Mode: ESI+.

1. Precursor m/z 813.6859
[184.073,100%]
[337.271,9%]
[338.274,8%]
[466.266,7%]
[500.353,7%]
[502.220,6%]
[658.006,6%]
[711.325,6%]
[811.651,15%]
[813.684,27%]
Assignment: Lipid: SM 42:2;O2 (C47H93N2O6P, [M+H]+). tR 11.9 min.
Peak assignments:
- 813.684 C47H94N2O6P+ (precursor)
- 500.353 C27H51NO5P+

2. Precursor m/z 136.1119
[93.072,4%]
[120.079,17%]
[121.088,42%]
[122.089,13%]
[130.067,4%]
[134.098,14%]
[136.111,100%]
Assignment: Ion formula C9H14N+; adduct and structure open. Likely class: Pyridines and derivatives. Confidence 1.00. tR 12.0 min.
Peak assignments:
- 136.111 C9H14N+ (precursor)
- 120.079 C8H10N+ (loss of CH4)

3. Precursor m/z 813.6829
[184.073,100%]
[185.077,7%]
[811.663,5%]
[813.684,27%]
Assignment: Level 3: SM 42:2;O2 | C47H93N2O6P | [M+H]+. tR 12.4 min.

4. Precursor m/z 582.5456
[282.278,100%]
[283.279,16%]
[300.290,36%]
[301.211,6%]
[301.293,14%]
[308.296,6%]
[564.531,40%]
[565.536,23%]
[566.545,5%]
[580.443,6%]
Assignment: Ion C36H72NO4+, likely [M+H]+ of C36H71NO4; structure open. Confidence 0.93. tR 12.4 min.
Peak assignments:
- 564.531 C36H70NO3+ (loss of H2O)
- 308.296 C20H38NO+
- 300.290 C18H38NO2+
- 282.278 C18H36NO+

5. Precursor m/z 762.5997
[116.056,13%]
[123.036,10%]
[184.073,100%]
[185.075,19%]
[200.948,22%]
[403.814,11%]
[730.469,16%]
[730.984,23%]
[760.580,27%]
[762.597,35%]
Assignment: Fragments are those of a phosphatidylcholine. Mass fits PC 34:0, C42H84NO8P, as [M+H]+. tR 12.8 min.
Peak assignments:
- 762.597 C42H85NO8P+ (precursor)
- 184.073 C5H15NO4P+

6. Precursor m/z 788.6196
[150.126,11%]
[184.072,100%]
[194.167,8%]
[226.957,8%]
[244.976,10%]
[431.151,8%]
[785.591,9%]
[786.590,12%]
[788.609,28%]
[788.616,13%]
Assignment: PC 36:1, C44H86NO8P, [M+H]+; phosphatidylcholine by its class-specific fragments. tR 12.9 min.
Peak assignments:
- 788.616 C44H87NO8P+ (precursor)
- 788.609 C44H87NO8P+ (precursor)
- 184.072 C5H15NO4P+
- 150.126 C10H16N+

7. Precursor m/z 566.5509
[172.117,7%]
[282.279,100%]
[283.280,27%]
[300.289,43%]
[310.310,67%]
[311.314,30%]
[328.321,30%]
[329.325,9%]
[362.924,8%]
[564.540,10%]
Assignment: Ion C36H72NO3+, likely [M+H]+ of C36H71NO3; structure open. Likely class: Fatty Acyls. Confidence 0.95. tR 14.0 min.
Peak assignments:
- 328.321 C20H42NO2+
- 310.310 C20H40NO+
- 300.289 C18H38NO2+
- 282.279 C18H36NO+
Candidates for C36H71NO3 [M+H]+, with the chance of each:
- 0.08 CCCCCCCCCCCCCCCCCC(=O)NCCOC(=O)CCCCCCCCCCCCCCC (in silico)
- 0.06 CCCCCCCCCCCCCCCCCC(=O)OCCNC(=O)CCCCCCCCCCCCCCC (in silico)
- 0.05 N-hexadecanoyl-N-(2-hydroxyethyl)octadecanamide, CCCCCCCCCCCCCCCCCC(=O)N(CCO)C(=O)CCCCCCCCCCCCCCC
- 0.81 something else

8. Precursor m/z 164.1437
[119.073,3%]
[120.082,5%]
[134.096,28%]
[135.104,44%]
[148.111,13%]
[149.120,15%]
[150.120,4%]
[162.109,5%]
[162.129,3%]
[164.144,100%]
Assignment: Ion C11H18N+, likely [M+H]+ of C11H17N; structure open. Confidence 0.95. tR 14.1 min.
Peak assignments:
- 164.144 C11H18N+ (precursor)
- 148.111 C10H14N+ (loss of CH4)
- 134.096 C9H12N+ (loss of C2H6)

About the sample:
Species: Streptococcus vestibularis
MS platform: maXis
Material: biofilm extract
Title: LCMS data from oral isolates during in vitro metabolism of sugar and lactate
Tags: oral bacteria
MassIVE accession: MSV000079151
